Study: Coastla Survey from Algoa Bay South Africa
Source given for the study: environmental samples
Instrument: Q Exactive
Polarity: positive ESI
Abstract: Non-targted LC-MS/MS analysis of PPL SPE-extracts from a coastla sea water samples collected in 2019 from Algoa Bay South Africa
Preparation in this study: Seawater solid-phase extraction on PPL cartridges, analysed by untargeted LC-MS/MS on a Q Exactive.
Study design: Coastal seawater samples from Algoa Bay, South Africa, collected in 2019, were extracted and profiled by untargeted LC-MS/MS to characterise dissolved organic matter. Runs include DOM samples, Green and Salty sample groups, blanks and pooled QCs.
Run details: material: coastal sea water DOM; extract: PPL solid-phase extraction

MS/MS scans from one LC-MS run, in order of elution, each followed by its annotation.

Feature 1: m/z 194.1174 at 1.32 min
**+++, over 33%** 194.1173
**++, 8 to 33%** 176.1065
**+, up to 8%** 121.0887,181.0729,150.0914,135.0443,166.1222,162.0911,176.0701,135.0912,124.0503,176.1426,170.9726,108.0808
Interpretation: Ion formula C11H16NO2+; adduct and structure open. Estimated probability 0.98.
Assigned peaks: 194.1173 C11H16NO2+ precursor; 176.1065 C11H14NO+ (loss of H2O); 166.1222 C10H16NO+ (loss of CO); 162.0911 C10H12NO+ (loss of CH4O); 150.0914 C9H12NO+ (loss of C2H4O); 135.0443 C8H7O2+ (loss of C3H9N); 121.0887 C8H11N+•; 108.0808 C7H10N+ (loss of C4H6O2)

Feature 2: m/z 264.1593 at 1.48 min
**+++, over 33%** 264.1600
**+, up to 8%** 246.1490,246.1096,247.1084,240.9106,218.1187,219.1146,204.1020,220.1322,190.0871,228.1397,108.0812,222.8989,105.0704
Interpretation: Ion formula C15H22NO3+; adduct and structure open. Estimated probability 0.99.
Assigned peaks: 264.1600 C15H22NO3+ precursor; 246.1490 C15H20NO2+ (loss of H2O); 228.1397 C15H18NO+ (loss of 2 H2O); 218.1187 C13H16NO2+ (loss of C2H6O); 204.1020 C12H14NO2+ (loss of C3H8O); 190.0871 C11H12NO2+ (loss of C4H10O); 108.0812 C7H10N+; 105.0704 C8H9+

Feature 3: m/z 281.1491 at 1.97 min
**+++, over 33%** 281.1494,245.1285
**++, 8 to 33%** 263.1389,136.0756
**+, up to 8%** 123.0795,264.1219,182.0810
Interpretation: Ion formula C14H21N2O4+; adduct and structure open. Estimated probability 1.00.
Assigned peaks: 281.1494 C14H21N2O4+ precursor; 263.1389 C14H19N2O3+ (loss of H2O); 245.1285 C14H17N2O2+ (loss of 2 H2O); 182.0810 C9H12NO3+ (loss of C5H9NO); 136.0756 C8H10NO+

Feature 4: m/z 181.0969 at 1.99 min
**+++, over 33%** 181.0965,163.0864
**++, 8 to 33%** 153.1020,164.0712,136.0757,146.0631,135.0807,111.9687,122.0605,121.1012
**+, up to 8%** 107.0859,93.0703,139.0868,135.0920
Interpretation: Ion formula C9H13N2O2+; adduct and structure open. Estimated probability 1.00.
Assigned peaks: 181.0965 C9H13N2O2+ precursor; 164.0712 C9H10NO2+ (loss of NH3); 163.0864 C9H11N2O+ (loss of H2O); 153.1020 C8H13N2O+ (loss of CO); 139.0868 C7H11N2O+ (loss of C2H2O); 136.0757 C8H10NO+ (loss of CH3NO); 135.0920 C8H11N2+ (loss of CH2O2); 122.0605 C7H8NO+ (loss of C2H5NO); 107.0859 C8H11+ (loss of CH2N2O2); 93.0703 C7H9+ (loss of C2H4N2O2)

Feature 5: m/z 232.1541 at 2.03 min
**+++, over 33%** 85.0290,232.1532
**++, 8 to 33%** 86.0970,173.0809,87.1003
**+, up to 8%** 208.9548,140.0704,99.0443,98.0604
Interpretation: [M+H]+ of CAR 4:0, C11H21NO4 (rule-based lipid annotation). The spectrum gives chain length, not branching or attachment site.
Assigned peaks: 232.1532 C11H22NO4+ precursor; 173.0809 C8H13O4+ (loss of C3H9N); 99.0443 C5H7O2+; 98.0604 C5H8NO+; 86.0970 C5H12N+; 85.0290 C4H5O2+

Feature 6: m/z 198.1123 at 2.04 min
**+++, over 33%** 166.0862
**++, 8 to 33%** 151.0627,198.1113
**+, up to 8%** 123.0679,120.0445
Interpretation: Ion formula C10H16NO3+; adduct and structure open. Estimated probability 1.00.
Assigned peaks: 198.1113 C10H16NO3+ precursor; 166.0862 C9H12NO2+ (loss of CH4O); 151.0627 C8H9NO2+•; 120.0445 C7H6NO+ (loss of C3H10O2)

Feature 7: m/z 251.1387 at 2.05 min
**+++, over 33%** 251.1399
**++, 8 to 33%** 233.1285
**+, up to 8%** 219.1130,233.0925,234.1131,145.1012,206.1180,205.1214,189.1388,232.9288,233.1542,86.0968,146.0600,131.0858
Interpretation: Ion formula C13H19N2O3+; adduct and structure open. Estimated probability 1.00.
Assigned peaks: 251.1399 C13H19N2O3+ precursor; 234.1131 C13H16NO3+ (loss of NH3); 233.1285 C13H17N2O2+ (loss of H2O); 219.1130 C12H15N2O2+ (loss of CH4O); 206.1180 C12H16NO2+ (loss of CH3NO); 189.1388 C12H17N2+ (loss of CH2O3); 146.0600 C9H8NO+; 145.1012 C11H13+; 131.0858 C10H11+; 86.0968 C5H12N+

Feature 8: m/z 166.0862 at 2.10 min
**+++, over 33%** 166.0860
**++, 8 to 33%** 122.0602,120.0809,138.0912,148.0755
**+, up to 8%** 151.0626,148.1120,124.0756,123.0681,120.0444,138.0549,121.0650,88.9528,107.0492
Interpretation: Ion formula C9H12NO2+; adduct and structure open. Estimated probability 1.00.
Assigned peaks: 166.0860 C9H12NO2+ precursor; 151.0626 C8H9NO2+•; 148.0755 C9H10NO+ (loss of H2O); 138.0912 C8H12NO+ (loss of CO); 138.0549 C7H8NO2+ (loss of C2H4); 124.0756 C7H10NO+ (loss of C2H2O); 123.0681 C7H9NO+•; 122.0602 C7H8NO+ (loss of C2H4O); 121.0650 C8H9O+ (loss of CH3NO); 120.0809 C8H10N+ (loss of CH2O2); 120.0444 C7H6NO+ (loss of C2H6O); 107.0492 C7H7O+ (loss of C2H5NO)

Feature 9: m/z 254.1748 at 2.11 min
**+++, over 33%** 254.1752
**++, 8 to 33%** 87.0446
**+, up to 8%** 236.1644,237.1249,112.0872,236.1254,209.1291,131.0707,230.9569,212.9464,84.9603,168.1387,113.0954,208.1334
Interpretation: Ion formula C14H24NO3+; adduct and structure open. Estimated probability 0.98.
Assigned peaks: 254.1752 C14H24NO3+ precursor; 236.1644 C14H22NO2+ (loss of H2O); 208.1334 C12H18NO2+ (loss of C2H6O); 168.1387 C10H18NO+ (loss of C4H6O2); 131.0707 C6H11O3+; 113.0954 C7H13O+; 87.0446 C4H7O2+

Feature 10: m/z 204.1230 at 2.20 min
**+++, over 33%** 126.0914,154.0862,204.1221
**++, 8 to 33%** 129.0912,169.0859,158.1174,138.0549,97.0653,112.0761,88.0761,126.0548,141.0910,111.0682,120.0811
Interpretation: Ion formula C9H18NO4+; adduct and structure open. Estimated probability 1.00.
Assigned peaks: 204.1221 C9H18NO4+ precursor; 169.0859 C9H13O3+ (loss of H2O + NH3); 158.1174 C8H16NO2+ (loss of CH2O2); 154.0862 C8H12NO2+ (loss of CH6O2); 141.0910 C8H13O2+ (loss of CH5NO2); 129.0912 C7H13O2+ (loss of C2H5NO2); 97.0653 C6H9O+

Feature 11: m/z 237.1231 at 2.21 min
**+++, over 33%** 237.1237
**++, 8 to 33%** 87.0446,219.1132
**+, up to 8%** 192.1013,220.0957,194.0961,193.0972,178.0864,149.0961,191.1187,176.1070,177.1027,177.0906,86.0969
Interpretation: Ion formula C12H17N2O3+; adduct and structure open. Estimated probability 0.99.
Assigned peaks: 237.1237 C12H17N2O3+ precursor; 219.1132 C12H15N2O2+ (loss of H2O); 193.0972 C10H13N2O2+ (loss of C2H4O); 191.1187 C11H15N2O+ (loss of CH2O2); 178.0864 C10H12NO2+ (loss of C2H5NO); 177.1027 C10H13N2O+ (loss of C2H4O2); 177.0906 C11H13O2+ (loss of CH4N2O); 176.1070 C11H14NO+ (loss of CH3NO2); 149.0961 C10H13O+ (loss of C2H4N2O2); 87.0446 C4H7O2+; 86.0969 C5H12N+

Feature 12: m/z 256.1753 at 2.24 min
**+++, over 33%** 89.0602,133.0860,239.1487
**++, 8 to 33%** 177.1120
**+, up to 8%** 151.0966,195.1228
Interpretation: [M+NH4]+ of C10H22O6: pentaethylene glycol, OCCOCCOCCOCCOCCO. Class: Organooxygen compounds. Estimated probability 0.91.
Ranked candidates for C10H22O6 [M+NH4]+: pentaethylene glycol, OCCOCCOCCOCCOCCO: 0.91; not listed: 0.09
Assigned peaks: 239.1487 C10H23O6+ (loss of NH3); 195.1228 C8H19O5+ (loss of C2H7NO); 177.1120 C8H17O4+ (loss of C2H9NO2); 151.0966 C6H15O4+; 133.0860 C6H13O3+; 89.0602 C4H9O2+

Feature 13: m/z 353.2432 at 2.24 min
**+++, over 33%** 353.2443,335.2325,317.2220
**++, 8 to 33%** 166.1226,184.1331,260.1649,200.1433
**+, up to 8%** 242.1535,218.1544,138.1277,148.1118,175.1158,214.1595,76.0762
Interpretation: Likely formula C19H32N2O4 ([M+H]+, ion C19H33N2O4+). Estimated probability 0.84.
Assigned peaks: 353.2443 C19H33N2O4+ precursor; 335.2325 C19H31N2O3+ (loss of H2O); 317.2220 C19H29N2O2+ (loss of 2 H2O); 260.1649 C16H22NO2+ (loss of C3H11NO2); 242.1535 C16H20NO+; 218.1544 C14H20NO+; 184.1331 C10H18NO2+; 166.1226 C10H16NO+; 148.1118 C10H14N+; 138.1277 C9H16N+; 76.0762 C3H10NO+

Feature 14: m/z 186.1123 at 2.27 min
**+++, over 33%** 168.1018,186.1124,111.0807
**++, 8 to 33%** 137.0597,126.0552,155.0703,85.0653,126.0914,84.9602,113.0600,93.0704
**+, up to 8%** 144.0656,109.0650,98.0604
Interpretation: Ion formula C9H16NO3+; adduct and structure open. Estimated probability 1.00.
Assigned peaks: 186.1124 C9H16NO3+ precursor; 168.1018 C9H14NO2+ (loss of H2O); 155.0703 C8H11O3+ (loss of CH5N); 144.0656 C6H10NO3+ (loss of C3H6); 137.0597 C8H9O2+ (loss of CH7NO); 126.0914 C7H12NO+ (loss of C2H4O2); 126.0552 C6H8NO2+ (loss of C3H8O); 113.0600 C6H9O2+ (loss of C3H7NO); 111.0807 C7H11O+ (loss of C2H5NO2); 109.0650 C7H9O+ (loss of C2H7NO2); 98.0604 C5H8NO+ (loss of C4H8O2); 93.0704 C7H9+ (loss of C2H7NO3); 85.0653 C5H9O+

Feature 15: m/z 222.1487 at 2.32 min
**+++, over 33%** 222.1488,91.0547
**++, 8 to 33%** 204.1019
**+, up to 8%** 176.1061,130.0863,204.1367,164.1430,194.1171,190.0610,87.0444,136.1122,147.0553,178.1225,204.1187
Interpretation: Ion formula C13H20NO2+; adduct and structure open. Estimated probability 1.00.
Assigned peaks: 222.1488 C13H20NO2+ precursor; 194.1171 C11H16NO2+ (loss of C2H4); 178.1225 C11H16NO+ (loss of C2H4O); 164.1430 C11H18N+ (loss of C2H2O2); 136.1122 C9H14N+ (loss of C4H6O2); 130.0863 C6H12NO2+ (loss of C7H8); 91.0547 C7H7+; 87.0444 C4H7O2+

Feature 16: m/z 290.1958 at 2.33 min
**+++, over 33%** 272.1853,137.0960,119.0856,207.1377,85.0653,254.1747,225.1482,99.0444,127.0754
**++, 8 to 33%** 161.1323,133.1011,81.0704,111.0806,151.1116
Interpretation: Ion formula C14H28NO5+; adduct and structure open. Estimated probability 0.99.
Assigned peaks: 272.1853 C14H26NO4+ (loss of H2O); 254.1747 C14H24NO3+ (loss of 2 H2O); 225.1482 C13H21O3+ (loss of CH7NO2); 207.1377 C13H19O2+ (loss of CH9NO3); 161.1323 C12H17+; 151.1116 C10H15O+; 137.0960 C9H13O+; 133.1011 C10H13+; 127.0754 C7H11O2+; 119.0856 C9H11+; 111.0806 C7H11O+; 99.0444 C5H7O2+; 85.0653 C5H9O+; 81.0704 C6H9+

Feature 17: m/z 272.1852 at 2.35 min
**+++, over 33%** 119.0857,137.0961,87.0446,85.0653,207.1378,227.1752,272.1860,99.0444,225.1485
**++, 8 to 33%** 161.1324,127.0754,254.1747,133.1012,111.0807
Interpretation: Tentative composition C14H26NO4+. Estimated probability 0.82.
Assigned peaks: 272.1860 C14H26NO4+ precursor; 254.1747 C14H24NO3+ (loss of H2O); 225.1485 C13H21O3+ (loss of CH5NO); 207.1378 C13H19O2+ (loss of CH7NO2); 161.1324 C12H17+; 137.0961 C9H13O+; 133.1012 C10H13+; 127.0754 C7H11O2+; 119.0857 C9H11+; 111.0807 C7H11O+; 99.0444 C5H7O2+; 87.0446 C4H7O2+; 85.0653 C5H9O+

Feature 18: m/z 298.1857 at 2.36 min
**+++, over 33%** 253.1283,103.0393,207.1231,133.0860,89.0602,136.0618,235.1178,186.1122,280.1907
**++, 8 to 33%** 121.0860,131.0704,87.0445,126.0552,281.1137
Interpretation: Ion formula C12H28NO7+; adduct and structure open. Estimated probability 0.96.
Assigned peaks: 253.1283 C10H21O7+ (loss of C2H7N); 235.1178 C10H19O6+ (loss of C2H9NO); 207.1231 C9H19O5+ (loss of C3H9NO2); 186.1122 C9H16NO3+; 133.0860 C6H13O3+; 131.0704 C6H11O3+; 121.0860 C5H13O3+; 103.0393 C4H7O3+; 89.0602 C4H9O2+; 87.0445 C4H7O2+

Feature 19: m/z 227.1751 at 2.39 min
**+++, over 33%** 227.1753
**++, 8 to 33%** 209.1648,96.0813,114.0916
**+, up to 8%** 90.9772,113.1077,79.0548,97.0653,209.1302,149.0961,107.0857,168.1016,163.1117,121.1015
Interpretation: Ion formula C12H23N2O2+; adduct and structure open. Estimated probability 1.00.
Assigned peaks: 227.1753 C12H23N2O2+ precursor; 209.1648 C12H21N2O+ (loss of H2O); 168.1016 C9H14NO2+ (loss of C3H9N); 163.1117 C11H15O+ (loss of CH8N2O); 149.0961 C10H13O+ (loss of C2H10N2O); 121.1015 C9H13+; 114.0916 C6H12NO+; 113.1077 C6H13N2+; 107.0857 C8H11+; 97.0653 C6H9O+; 96.0813 C6H10N+; 79.0548 C6H7+

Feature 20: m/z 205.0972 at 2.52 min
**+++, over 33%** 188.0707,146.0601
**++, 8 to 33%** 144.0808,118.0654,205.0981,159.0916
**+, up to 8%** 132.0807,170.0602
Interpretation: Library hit: Tryptophan; C11H12N2O2; [M+H]+; NC(Cc1c[nH]c2ccccc12)C(=O)O. Could also be O=C(O)CNCc1c[nH]c2ccccc12. Compound class: Indoles and derivatives.
Assigned peaks: 205.0981 C11H13N2O2+ precursor; 188.0707 C11H10NO2+ (loss of NH3); 170.0602 C11H8NO+ (loss of H2O + NH3); 159.0916 C10H11N2+ (loss of CH2O2); 146.0601 C9H8NO+ (loss of C2H5NO); 144.0808 C10H10N+ (loss of CH3NO2); 132.0807 C9H10N+ (loss of C2H3NO2); 118.0654 C8H8N+ (loss of C3H5NO2)

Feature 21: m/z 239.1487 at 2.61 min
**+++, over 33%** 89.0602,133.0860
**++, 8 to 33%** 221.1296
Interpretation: Ion formula C10H23O6+; adduct and structure open. Class: Organooxygen compounds. Possibly formed in the source. Estimated probability 1.00.
Assigned peaks: 133.0860 C6H13O3+; 89.0602 C4H9O2+

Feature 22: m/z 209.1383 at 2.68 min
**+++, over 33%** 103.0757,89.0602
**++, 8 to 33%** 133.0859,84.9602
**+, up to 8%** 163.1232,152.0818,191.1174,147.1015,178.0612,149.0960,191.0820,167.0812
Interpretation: Likely formula C9H20O5 ([M+H]+, ion C9H21O5+). Estimated probability 0.97.
Ranked candidates for C9H20O5 [M+H]+: COCCOCCOCCOCCO: 0.44; not listed: 0.56
Assigned peaks: 147.1015 C7H15O3+ (loss of C2H6O2); 133.0859 C6H13O3+ (loss of C3H8O2); 103.0757 C5H11O2+; 89.0602 C4H9O2+

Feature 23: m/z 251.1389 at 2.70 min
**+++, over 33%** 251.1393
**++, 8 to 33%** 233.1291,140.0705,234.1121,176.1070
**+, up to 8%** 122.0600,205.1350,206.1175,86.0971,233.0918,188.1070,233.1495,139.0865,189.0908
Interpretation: Ion formula C13H19N2O3+; adduct and structure open. Estimated probability 0.98.
Assigned peaks: 251.1393 C13H19N2O3+ precursor; 234.1121 C13H16NO3+ (loss of NH3); 233.1291 C13H17N2O2+ (loss of H2O); 206.1175 C12H16NO2+ (loss of CH3NO); 205.1350 C12H17N2O+ (loss of CH2O2); 189.0908 C12H13O2+ (loss of CH6N2O); 188.1070 C12H14NO+ (loss of CH5NO2); 176.1070 C11H14NO+ (loss of C2H5NO2); 140.0705 C7H10NO2+; 139.0865 C7H11N2O+; 122.0600 C7H8NO+; 86.0971 C5H12N+

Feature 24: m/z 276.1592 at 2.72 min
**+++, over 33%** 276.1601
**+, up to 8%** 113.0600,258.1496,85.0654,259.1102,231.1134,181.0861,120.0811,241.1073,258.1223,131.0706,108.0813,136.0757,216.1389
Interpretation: Ion formula C16H22NO3+; adduct and structure open. Estimated probability 1.00.
Assigned peaks: 276.1601 C16H22NO3+ precursor; 258.1496 C16H20NO2+ (loss of H2O); 216.1389 C14H18NO+ (loss of C2H4O2); 181.0861 C10H13O3+ (loss of C6H9N); 136.0757 C8H10NO+; 131.0706 C6H11O3+; 120.0811 C8H10N+; 113.0600 C6H9O2+; 108.0813 C7H10N+; 85.0654 C5H9O+

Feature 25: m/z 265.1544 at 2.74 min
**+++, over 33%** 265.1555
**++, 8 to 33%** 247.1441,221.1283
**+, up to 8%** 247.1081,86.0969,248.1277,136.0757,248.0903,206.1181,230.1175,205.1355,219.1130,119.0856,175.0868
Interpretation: Ion formula C14H21N2O3+; adduct and structure open. Estimated probability 0.99.
Assigned peaks: 265.1555 C14H21N2O3+ precursor; 248.1277 C14H18NO3+ (loss of NH3); 247.1441 C14H19N2O2+ (loss of H2O); 230.1175 C14H16NO2+ (loss of H2O + NH3); 221.1283 C12H17N2O2+ (loss of C2H4O); 219.1130 C12H15N2O2+ (loss of C2H6O); 206.1181 C12H16NO2+ (loss of C2H5NO); 175.0868 C10H11N2O+ (loss of C4H10O2); 136.0757 C8H10NO+; 119.0856 C9H11+; 86.0969 C5H12N+

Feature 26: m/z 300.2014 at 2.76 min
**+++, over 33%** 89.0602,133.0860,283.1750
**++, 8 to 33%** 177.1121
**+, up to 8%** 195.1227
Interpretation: [M+NH4]+ of C12H26O7: Hexaethylene glycol, OCCOCCOCCOCCOCCOCCO. Class: Organooxygen compounds. Estimated probability 0.95.
Ranked candidates for C12H26O7 [M+NH4]+: Hexaethylene glycol, OCCOCCOCCOCCOCCOCCO: 0.95; not listed: 0.05
Assigned peaks: 283.1750 C12H27O7+ (loss of NH3); 195.1227 C8H19O5+; 133.0860 C6H13O3+; 89.0602 C4H9O2+

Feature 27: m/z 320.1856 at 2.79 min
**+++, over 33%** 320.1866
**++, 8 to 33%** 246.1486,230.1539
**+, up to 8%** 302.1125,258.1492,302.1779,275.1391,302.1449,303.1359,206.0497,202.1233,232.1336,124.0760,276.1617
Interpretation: Ion formula C18H26NO4+; adduct and structure open. Estimated probability 0.98.
Assigned peaks: 320.1866 C18H26NO4+ precursor; 258.1492 C16H20NO2+ (loss of C2H6O2); 246.1486 C15H20NO2+ (loss of C3H6O2); 232.1336 C14H18NO2+ (loss of C4H8O2); 230.1539 C15H20NO+ (loss of C3H6O3); 202.1233 C13H16NO+; 124.0760 C7H10NO+

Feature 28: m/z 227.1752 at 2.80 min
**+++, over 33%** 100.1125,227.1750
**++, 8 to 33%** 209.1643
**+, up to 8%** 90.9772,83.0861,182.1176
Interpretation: Ion formula C12H23N2O2+; adduct and structure open. Estimated probability 1.00.
Assigned peaks: 227.1750 C12H23N2O2+ precursor; 209.1643 C12H21N2O+ (loss of H2O); 182.1176 C10H16NO2+ (loss of C2H7N); 100.1125 C6H14N+; 83.0861 C6H11+

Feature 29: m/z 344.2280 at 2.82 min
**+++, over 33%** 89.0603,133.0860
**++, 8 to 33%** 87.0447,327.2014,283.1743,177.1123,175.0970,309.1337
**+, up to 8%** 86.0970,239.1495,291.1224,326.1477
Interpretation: [M+NH4]+ of C14H30O8: heptaethylene glycol, OCCOCCOCCOCCOCCOCCOCCO. Class: Organooxygen compounds. Estimated probability 0.91.
Ranked candidates for C14H30O8 [M+NH4]+: heptaethylene glycol, OCCOCCOCCOCCOCCOCCOCCO: 0.91; not listed: 0.09
Assigned peaks: 327.2014 C14H31O8+ (loss of NH3); 239.1495 C10H23O6+; 177.1123 C8H17O4+; 175.0970 C8H15O4+; 133.0860 C6H13O3+; 89.0603 C4H9O2+; 87.0447 C4H7O2+

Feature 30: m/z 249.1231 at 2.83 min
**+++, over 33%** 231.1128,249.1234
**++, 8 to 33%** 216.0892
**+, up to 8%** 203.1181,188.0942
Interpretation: Likely formula C13H16N2O3 ([M+H]+, ion C13H17N2O3+). Estimated probability 0.95.
Assigned peaks: 249.1234 C13H17N2O3+ precursor; 231.1128 C13H15N2O2+ (loss of H2O); 203.1181 C12H15N2O+ (loss of CH2O2)
